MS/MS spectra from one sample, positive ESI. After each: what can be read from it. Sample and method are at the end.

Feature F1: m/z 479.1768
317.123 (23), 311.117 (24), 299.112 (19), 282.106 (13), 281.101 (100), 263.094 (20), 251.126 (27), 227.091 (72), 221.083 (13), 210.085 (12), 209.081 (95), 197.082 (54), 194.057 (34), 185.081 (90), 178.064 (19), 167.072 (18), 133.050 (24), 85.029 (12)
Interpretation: Level 3: C20H30O13 | [M+H]+ | Kelampayoside A or isomer | COc1cc(OC2OC(COC3OCC(O)(CO)C3O)C(O)C(O)C2O)cc(OC)c1OC The isomer 2-[(3,4,5-trihydroxyoxan-2-yl)oxymethyl]-6-(3,4,5-trimethoxyphenoxy)oxane-3,4,5-triol (COc1cc(OC2OC(COC3OCC(O)C(O)C3O)C(O)C(O)C2O)cc(OC)c1OC) fits about as well. It comes off at 113 s.
Peak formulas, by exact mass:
- 85.029 C4H5O2+
- 133.050 C5H9O4+
- 185.081 C9H13O4+
- 194.057 C10H10O4+•
- 209.081 C11H13O4+
- 227.091 C11H15O5+
- 281.101 C14H17O6+
- 299.112 C14H19O7+

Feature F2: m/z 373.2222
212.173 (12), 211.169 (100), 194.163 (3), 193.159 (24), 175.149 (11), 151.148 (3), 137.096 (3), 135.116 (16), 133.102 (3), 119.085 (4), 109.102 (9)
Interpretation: The ion is C19H33O7+. Class: Fatty Acyls. It comes off at 177 s.
Peak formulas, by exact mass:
- 109.102 C8H13+
- 119.085 C9H11+
- 135.116 C10H15+
- 175.149 C13H19+
- 193.159 C13H21O+
- 211.169 C13H23O2+

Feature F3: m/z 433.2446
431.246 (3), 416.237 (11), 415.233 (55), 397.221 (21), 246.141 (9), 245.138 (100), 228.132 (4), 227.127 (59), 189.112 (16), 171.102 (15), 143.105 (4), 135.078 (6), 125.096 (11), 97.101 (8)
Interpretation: Best ion formula, uncertain: C21H37O9+. It comes off at 247 s.
Peak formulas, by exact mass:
- 97.101 C7H13+
- 125.096 C8H13O+
- 171.102 C9H15O3+
- 189.112 C9H17O4+
- 227.127 C12H19O4+
- 245.138 C12H21O5+
- 397.221 C21H33O7+
- 415.233 C21H35O8+

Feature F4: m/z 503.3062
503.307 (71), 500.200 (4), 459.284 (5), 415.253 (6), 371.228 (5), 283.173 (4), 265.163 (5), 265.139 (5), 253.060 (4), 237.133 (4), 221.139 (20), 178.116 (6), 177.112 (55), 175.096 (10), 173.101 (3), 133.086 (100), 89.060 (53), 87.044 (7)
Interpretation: [M+H]+ of C22H46O12. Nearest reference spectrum undecaethylene glycol, C(CO)OCCOCCOCCOCCOCCOCCOCCOCCOCCOCCO; the fit is partial, so an isomer is as likely. It comes off at 156 s.
Peak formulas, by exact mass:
- 87.044 C4H7O2+
- 89.060 C4H9O2+
- 133.086 C6H13O3+
- 175.096 C8H15O4+
- 177.112 C8H17O4+
- 221.139 C10H21O5+
- 503.307 C22H47O12+ (precursor)

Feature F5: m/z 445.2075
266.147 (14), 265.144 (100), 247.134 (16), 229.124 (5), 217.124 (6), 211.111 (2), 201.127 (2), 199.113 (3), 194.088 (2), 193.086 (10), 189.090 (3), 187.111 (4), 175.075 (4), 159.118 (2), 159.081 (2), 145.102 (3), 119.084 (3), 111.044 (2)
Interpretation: [M+H]+ of C21H32O10; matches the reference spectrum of CC(C=CC1(O)C2(C)COC1(C)CC(OC1OC(CO)C(O)C(O)C1O)C2)=CC(=O)O. A positional isomer or stereoisomer could give the same spectrum. It comes off at 138 s.
Peak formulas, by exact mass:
- 111.044 C6H7O2+
- 145.102 C11H13+
- 159.081 C11H11O+
- 175.075 C11H11O2+
- 187.111 C13H15O+
- 189.090 C12H13O2+
- 193.086 C11H13O3+
- 199.113 C14H15O+
- 201.127 C14H17O+
- 211.111 C15H15O+
- 247.134 C15H19O3+
- 265.144 C15H21O4+

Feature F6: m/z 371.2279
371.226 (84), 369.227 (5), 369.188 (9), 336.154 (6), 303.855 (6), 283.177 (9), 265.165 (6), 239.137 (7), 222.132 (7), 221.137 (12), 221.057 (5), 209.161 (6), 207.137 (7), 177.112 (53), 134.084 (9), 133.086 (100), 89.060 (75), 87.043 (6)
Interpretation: The ion is C16H35O9+. It comes off at 133 s.
Peak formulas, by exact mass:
- 87.043 C4H7O2+
- 89.060 C4H9O2+
- 133.086 C6H13O3+
- 177.112 C8H17O4+
- 265.165 C12H25O6+
- 371.226 C16H35O9+ (precursor)

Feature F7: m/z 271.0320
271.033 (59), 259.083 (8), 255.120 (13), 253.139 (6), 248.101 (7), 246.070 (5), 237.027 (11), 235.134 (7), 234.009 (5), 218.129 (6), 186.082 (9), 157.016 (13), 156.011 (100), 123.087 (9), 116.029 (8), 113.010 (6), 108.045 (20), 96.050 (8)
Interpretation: C9H10N4O2S2, seen as [M+H]+; assigned to sulfamethizole, Cc1nnc(NS(=O)(=O)c2ccc(N)cc2)s1. It comes off at 122 s.
Chance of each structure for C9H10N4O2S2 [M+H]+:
- sulfamethizole, Cc1nnc(NS(=O)(=O)c2ccc(N)cc2)s1: 1.00
- something else: 0.00
Peak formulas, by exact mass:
- 108.045 C6H6NO+
- 156.011 C6H6NO2S+
- 271.033 C9H11N4O2S2+ (precursor)

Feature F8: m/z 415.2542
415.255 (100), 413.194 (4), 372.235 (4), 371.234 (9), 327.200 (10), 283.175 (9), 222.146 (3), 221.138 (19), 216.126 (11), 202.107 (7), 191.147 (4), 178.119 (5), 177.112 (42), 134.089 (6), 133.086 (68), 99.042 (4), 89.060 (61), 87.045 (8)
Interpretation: Formula C18H38O10, ion [M+H]+. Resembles Nonaethylene glycol (O(CCOCCOCCOCCO)CCOCCOCCOCCOCCO) but not peak for peak; possibly an isomer. It comes off at 142 s.
Peak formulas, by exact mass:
- 89.060 C4H9O2+
- 133.086 C6H13O3+
- 177.112 C8H17O4+
- 221.138 C10H21O5+
- 283.175 C12H27O7+
- 327.200 C14H31O8+
- 415.255 C18H39O10+ (precursor)

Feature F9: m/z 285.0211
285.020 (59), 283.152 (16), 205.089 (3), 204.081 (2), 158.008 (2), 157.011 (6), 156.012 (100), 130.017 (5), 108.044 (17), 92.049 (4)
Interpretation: Putatively Sulfachloropyridazine (C10H9ClN4O2S, [M+H]+): Nc1ccc(S(=O)(=O)Nc2ccc(Cl)nn2)cc1 Ambiguous: Sulfaclozine (Nc1ccc(S(=O)(=O)Nc2cncc(Cl)n2)cc1) fits too. It comes off at 144 s.
Peak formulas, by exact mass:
- 92.049 C6H6N+
- 108.044 C6H6NO+
- 130.017 C4H5ClN3+
- 156.012 C6H6NO2S+
- 285.020 C10H10ClN4O2S+ (precursor)

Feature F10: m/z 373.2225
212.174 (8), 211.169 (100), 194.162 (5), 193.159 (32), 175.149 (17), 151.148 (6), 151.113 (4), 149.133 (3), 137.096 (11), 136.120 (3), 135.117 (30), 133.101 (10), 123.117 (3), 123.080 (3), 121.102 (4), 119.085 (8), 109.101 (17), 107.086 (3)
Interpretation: The ion is C19H33O7+. It comes off at 175 s.
Peak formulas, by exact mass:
- 109.101 C8H13+
- 119.085 C9H11+
- 121.102 C9H13+
- 133.101 C10H13+
- 135.117 C10H15+
- 137.096 C9H13O+
- 151.148 C11H19+
- 175.149 C13H19+
- 193.159 C13H21O+
- 211.169 C13H23O2+

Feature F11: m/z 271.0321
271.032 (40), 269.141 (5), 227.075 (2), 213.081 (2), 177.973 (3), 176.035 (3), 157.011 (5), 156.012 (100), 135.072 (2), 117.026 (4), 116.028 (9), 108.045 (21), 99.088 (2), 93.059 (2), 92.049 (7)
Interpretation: C9H10N4O2S2, seen as [M+H]+; assigned to sulfamethizole, Cc1nnc(NS(=O)(=O)c2ccc(N)cc2)s1. Class: Benzene and substituted derivatives. It comes off at 123 s.
Chance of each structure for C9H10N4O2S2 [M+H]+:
- sulfamethizole, Cc1nnc(NS(=O)(=O)c2ccc(N)cc2)s1: 0.90
- something else: 0.10
Peak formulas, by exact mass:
- 92.049 C6H6N+
- 108.045 C6H6NO+
- 116.028 C3H6N3S+
- 156.012 C6H6NO2S+
- 271.032 C9H11N4O2S2+ (precursor)

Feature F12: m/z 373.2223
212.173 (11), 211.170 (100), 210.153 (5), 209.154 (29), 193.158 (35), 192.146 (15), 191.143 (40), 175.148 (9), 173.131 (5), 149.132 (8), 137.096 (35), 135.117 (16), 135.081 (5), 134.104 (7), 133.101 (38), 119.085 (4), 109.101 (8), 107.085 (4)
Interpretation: Likely formula C19H32O7 ([M+H]+, ion C19H33O7+). It comes off at 168 s.
Peak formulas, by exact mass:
- 107.085 C8H11+
- 109.101 C8H13+
- 119.085 C9H11+
- 133.101 C10H13+
- 135.081 C9H11O+
- 135.117 C10H15+
- 137.096 C9H13O+
- 149.132 C11H17+
- 175.148 C13H19+
- 191.143 C13H19O+
- 193.158 C13H21O+
- 209.154 C13H21O2+
- 211.170 C13H23O2+

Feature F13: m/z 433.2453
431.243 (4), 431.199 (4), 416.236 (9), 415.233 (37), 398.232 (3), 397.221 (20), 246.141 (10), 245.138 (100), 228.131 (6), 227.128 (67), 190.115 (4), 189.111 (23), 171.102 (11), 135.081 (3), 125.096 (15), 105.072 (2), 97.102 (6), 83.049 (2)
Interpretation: Best ion formula, uncertain: C21H37O9+. It comes off at 246 s.
Peak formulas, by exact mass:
- 97.102 C7H13+
- 125.096 C8H13O+
- 171.102 C9H15O3+
- 189.111 C9H17O4+
- 227.128 C12H19O4+
- 245.138 C12H21O5+
- 397.221 C21H33O7+
- 415.233 C21H35O8+

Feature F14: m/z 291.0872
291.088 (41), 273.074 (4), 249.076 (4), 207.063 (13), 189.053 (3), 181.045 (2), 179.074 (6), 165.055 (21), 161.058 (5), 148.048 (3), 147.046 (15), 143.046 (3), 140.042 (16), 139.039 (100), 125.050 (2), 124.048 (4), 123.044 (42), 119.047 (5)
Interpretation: Neutral formula C15H14O6 ([M+H]+); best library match epicatechin, SMILES Oc1cc(O)c2c(c1)OC(c1ccc(O)c(O)c1)C(O)C2. The isomer 3`,4,4`,5,7-Pentahydroxyflavan (Oc1cc(O)c2c(c1)OC(c1ccc(O)c(O)c1)CC2O) fits about as well. It comes off at 91 s.
Peak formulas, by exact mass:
- 123.044 C7H7O2+
- 139.039 C7H7O3+
- 165.055 C9H9O3+
- 249.076 C13H13O5+
- 291.088 C15H15O6+ (precursor)

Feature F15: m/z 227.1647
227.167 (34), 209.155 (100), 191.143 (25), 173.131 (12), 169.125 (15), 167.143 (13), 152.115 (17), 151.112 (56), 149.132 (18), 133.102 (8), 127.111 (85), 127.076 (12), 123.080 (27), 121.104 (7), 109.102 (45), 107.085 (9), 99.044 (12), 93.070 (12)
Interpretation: The ion is C13H23O3+. It comes off at 163 s.
Peak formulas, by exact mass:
- 93.070 C7H9+
- 99.044 C5H7O2+
- 123.080 C8H11O+
- 127.076 C7H11O2+
- 127.111 C8H15O+
- 133.102 C10H13+
- 149.132 C11H17+
- 151.112 C10H15O+
- 167.143 C11H19O+
- 191.143 C13H19O+
- 209.155 C13H21O2+
- 227.167 C13H23O3+ (precursor)

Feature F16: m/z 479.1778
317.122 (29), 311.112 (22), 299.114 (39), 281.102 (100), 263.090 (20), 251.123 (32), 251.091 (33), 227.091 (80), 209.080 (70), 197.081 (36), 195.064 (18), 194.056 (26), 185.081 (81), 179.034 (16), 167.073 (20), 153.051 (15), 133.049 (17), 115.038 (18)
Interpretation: Formula C20H30O13, ion [M+H]+. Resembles Kelampayoside A (COc1cc(OC2OC(COC3OCC(O)(CO)C3O)C(O)C(O)C2O)cc(OC)c1OC) but not peak for peak; possibly an isomer. Could also be 2-[(3,4,5-trihydroxyoxan-2-yl)oxymethyl]-6-(3,4,5-trimethoxyphenoxy)oxane-3,4,5-triol (COc1cc(OC2OC(COC3OCC(O)C(O)C3O)C(O)C(O)C2O)cc(OC)c1OC). It comes off at 112 s.
Peak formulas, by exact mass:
- 185.081 C9H13O4+
- 197.081 C10H13O4+
- 227.091 C11H15O5+
- 251.091 C13H15O5+
- 263.090 C14H15O5+
- 281.102 C14H17O6+
- 299.114 C14H19O7+
- 311.112 C15H19O7+

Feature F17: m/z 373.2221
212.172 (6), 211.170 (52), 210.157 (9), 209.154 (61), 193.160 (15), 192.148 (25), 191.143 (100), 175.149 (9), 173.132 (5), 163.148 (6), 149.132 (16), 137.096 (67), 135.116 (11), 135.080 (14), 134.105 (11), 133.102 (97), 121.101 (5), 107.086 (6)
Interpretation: Likely formula C19H32O7 ([M+H]+, ion C19H33O7+). It comes off at 169 s.
Peak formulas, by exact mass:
- 107.086 C8H11+
- 121.101 C9H13+
- 133.102 C10H13+
- 135.080 C9H11O+
- 137.096 C9H13O+
- 149.132 C11H17+
- 163.148 C12H19+
- 175.149 C13H19+
- 191.143 C13H19O+
- 193.160 C13H21O+
- 209.154 C13H21O2+
- 211.170 C13H23O2+

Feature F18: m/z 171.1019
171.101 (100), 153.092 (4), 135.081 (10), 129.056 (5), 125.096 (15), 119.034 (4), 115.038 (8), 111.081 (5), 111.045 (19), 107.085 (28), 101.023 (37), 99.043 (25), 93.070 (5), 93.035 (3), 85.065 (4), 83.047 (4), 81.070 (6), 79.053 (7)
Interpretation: The ion is C9H15O3+. It comes off at 230 s.
Peak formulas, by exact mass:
- 81.070 C6H9+
- 85.065 C5H9O+
- 93.070 C7H9+
- 99.043 C5H7O2+
- 101.023 C4H5O3+
- 107.085 C8H11+
- 111.045 C6H7O2+
- 111.081 C7H11O+
- 115.038 C5H7O3+
- 125.096 C8H13O+
- 135.081 C9H11O+
- 153.092 C9H13O2+
- 171.101 C9H15O3+ (precursor)

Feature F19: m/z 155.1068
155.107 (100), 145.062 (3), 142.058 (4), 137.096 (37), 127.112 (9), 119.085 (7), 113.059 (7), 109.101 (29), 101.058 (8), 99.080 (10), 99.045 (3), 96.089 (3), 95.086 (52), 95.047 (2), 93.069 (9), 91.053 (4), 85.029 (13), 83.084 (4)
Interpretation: The ion is C9H15O2+. It comes off at 200 s.
Peak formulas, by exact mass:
- 85.029 C4H5O2+
- 91.053 C7H7+
- 93.069 C7H9+
- 95.086 C7H11+
- 99.080 C6H11O+
- 109.101 C8H13+
- 113.059 C6H9O2+
- 119.085 C9H11+
- 127.112 C8H15O+
- 137.096 C9H13O+
- 155.107 C9H15O2+ (precursor)

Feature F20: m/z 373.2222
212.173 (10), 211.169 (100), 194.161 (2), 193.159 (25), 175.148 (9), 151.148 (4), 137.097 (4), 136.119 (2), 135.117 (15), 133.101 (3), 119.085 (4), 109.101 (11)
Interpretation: The ion is C19H33O7+. It comes off at 178 s.
Peak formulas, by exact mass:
- 109.101 C8H13+
- 135.117 C10H15+
- 175.148 C13H19+
- 193.159 C13H21O+
- 211.169 C13H23O2+

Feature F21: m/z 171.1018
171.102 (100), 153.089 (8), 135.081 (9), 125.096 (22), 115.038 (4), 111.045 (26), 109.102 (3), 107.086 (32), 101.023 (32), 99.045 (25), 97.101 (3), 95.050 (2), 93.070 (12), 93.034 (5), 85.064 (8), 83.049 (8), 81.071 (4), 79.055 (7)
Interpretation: The ion is C9H15O3+. It comes off at 231 s.
Peak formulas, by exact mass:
- 79.055 C6H7+
- 83.049 C5H7O+
- 85.064 C5H9O+
- 93.034 C6H5O+
- 93.070 C7H9+
- 95.050 C6H7O+
- 97.101 C7H13+
- 99.045 C5H7O2+
- 101.023 C4H5O3+
- 107.086 C8H11+
- 109.102 C8H13+
- 111.045 C6H7O2+
- 125.096 C8H13O+
- 135.081 C9H11O+
- 171.102 C9H15O3+ (precursor)

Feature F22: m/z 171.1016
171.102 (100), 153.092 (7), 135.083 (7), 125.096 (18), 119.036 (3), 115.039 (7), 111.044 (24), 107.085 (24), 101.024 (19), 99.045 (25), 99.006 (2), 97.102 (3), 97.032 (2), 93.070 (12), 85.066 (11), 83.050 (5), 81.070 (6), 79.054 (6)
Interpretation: The ion is C9H15O3+. It comes off at 232 s.
Peak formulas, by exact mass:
- 79.054 C6H7+
- 81.070 C6H9+
- 83.050 C5H7O+
- 85.066 C5H9O+
- 93.070 C7H9+
- 97.102 C7H13+
- 99.045 C5H7O2+
- 101.024 C4H5O3+
- 107.085 C8H11+
- 111.044 C6H7O2+
- 115.039 C5H7O3+
- 125.096 C8H13O+
- 153.092 C9H13O2+
- 171.102 C9H15O3+ (precursor)

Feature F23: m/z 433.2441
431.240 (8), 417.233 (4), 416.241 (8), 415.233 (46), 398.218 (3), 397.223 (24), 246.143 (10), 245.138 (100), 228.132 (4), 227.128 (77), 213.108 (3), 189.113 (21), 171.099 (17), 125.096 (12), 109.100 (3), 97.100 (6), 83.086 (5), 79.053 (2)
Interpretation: Best ion formula, uncertain: C21H37O9+. It comes off at 248 s.
Peak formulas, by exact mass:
- 83.086 C6H11+
- 125.096 C8H13O+
- 227.128 C12H19O4+
- 245.138 C12H21O5+
- 397.223 C21H33O7+
- 415.233 C21H35O8+

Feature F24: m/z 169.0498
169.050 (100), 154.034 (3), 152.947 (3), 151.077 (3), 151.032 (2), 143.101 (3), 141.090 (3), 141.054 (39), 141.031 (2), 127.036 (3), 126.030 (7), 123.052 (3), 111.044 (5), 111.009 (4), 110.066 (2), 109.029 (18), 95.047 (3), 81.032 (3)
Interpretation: Likely formula C8H8O4 ([M+H]+, ion C8H9O4+). It comes off at 90 s.
Chance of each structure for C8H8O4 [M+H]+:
- (4-hydroxy-3-methoxyphenyl) formate, COc1cc(OC=O)ccc1O: 0.11
- 2,6-Dimethoxyquinone, COC1=CC(=O)C=C(OC)C1=O: 0.09
- 3,5-dihydroxy-4-methoxybenzaldehyde, COc1c(O)cc(C=O)cc1O: 0.08
- something else: 0.72
Peak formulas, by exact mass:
- 109.029 C6H5O2+
- 111.044 C6H7O2+
- 141.054 C7H9O3+
- 169.050 C8H9O4+ (precursor)

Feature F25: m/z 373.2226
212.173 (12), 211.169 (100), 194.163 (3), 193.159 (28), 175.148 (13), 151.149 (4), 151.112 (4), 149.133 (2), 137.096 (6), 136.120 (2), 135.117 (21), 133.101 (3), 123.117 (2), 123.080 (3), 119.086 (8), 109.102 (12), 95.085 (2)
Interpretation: The ion is C19H33O7+. Class: Fatty Acyls. It comes off at 176 s.
Peak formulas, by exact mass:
- 109.102 C8H13+
- 119.086 C9H11+
- 135.117 C10H15+
- 137.096 C9H13O+
- 175.148 C13H19+
- 193.159 C13H21O+
- 211.169 C13H23O2+

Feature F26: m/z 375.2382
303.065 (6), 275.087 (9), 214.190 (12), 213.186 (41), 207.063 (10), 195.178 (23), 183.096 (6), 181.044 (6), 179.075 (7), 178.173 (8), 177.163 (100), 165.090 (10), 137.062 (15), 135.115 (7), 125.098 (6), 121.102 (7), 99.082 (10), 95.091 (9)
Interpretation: Likely formula C19H34O7 ([M+H]+, ion C19H35O7+). It comes off at 161 s.
Chance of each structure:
- CC1=C(CCC(C)OC2OC(CO)C(O)C(O)C2O)C(C)(C)CC(O)C1 as [M+H]+: 0.21
- CC(CCC1C(C)CC(=O)CC1(C)C)OC1OC(CO)C(O)C(O)C1O as [M+H]+: 0.07
- Tsangane L 3-glucoside, CC1=C(CCC(C)O)C(C)(C)CC(OC2OC(CO)C(O)C(O)C2O)C1 as [M+H]+: 0.06
- CC(CCC1(O)C(C)CC(O)CC1(C)C)OC1OC(CO)C(O)C(O)C1O as [M+H-H2O]+: 0.04
- something else: 0.62
Peak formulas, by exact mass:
- 121.102 C9H13+
- 165.090 C10H13O2+
- 177.163 C13H21+
- 213.186 C13H25O2+

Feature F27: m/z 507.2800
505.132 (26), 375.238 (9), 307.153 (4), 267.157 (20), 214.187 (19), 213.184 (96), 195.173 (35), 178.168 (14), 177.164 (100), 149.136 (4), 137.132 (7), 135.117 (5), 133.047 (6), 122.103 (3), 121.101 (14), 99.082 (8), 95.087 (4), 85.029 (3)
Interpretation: Likely formula C24H42O11 ([M+H]+, ion C24H43O11+). It comes off at 161 s.
Peak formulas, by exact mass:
- 95.087 C7H11+
- 121.101 C9H13+
- 135.117 C10H15+
- 137.132 C10H17+
- 177.164 C13H21+
- 213.184 C13H25O2+
- 375.238 C19H35O7+

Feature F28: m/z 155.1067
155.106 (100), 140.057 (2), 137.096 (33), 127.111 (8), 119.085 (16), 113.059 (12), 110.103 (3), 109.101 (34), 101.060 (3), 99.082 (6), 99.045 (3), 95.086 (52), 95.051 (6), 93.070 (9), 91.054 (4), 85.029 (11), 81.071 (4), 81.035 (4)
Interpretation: The ion is C9H15O2+. It comes off at 203 s.
Peak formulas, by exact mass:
- 81.071 C6H9+
- 85.029 C4H5O2+
- 91.054 C7H7+
- 93.070 C7H9+
- 95.086 C7H11+
- 99.045 C5H7O2+
- 101.060 C5H9O2+
- 109.101 C8H13+
- 113.059 C6H9O2+
- 119.085 C9H11+
- 127.111 C8H15O+
- 137.096 C9H13O+
- 155.106 C9H15O2+ (precursor)

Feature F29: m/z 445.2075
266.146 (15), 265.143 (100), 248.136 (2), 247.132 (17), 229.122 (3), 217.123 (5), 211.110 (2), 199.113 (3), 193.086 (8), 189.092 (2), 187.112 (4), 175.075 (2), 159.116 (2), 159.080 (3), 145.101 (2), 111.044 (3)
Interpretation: Level 2: C21H32O10 | [M+H]+ | CC(C=CC1(O)C2(C)COC1(C)CC(OC1OC(CO)C(O)C(O)C1O)C2)=CC(=O)O A positional isomer or stereoisomer could give the same spectrum. It comes off at 140 s.
Peak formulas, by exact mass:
- 111.044 C6H7O2+
- 187.112 C13H15O+
- 193.086 C11H13O3+
- 217.123 C14H17O2+
- 229.122 C15H17O2+
- 247.132 C15H19O3+
- 265.143 C15H21O4+
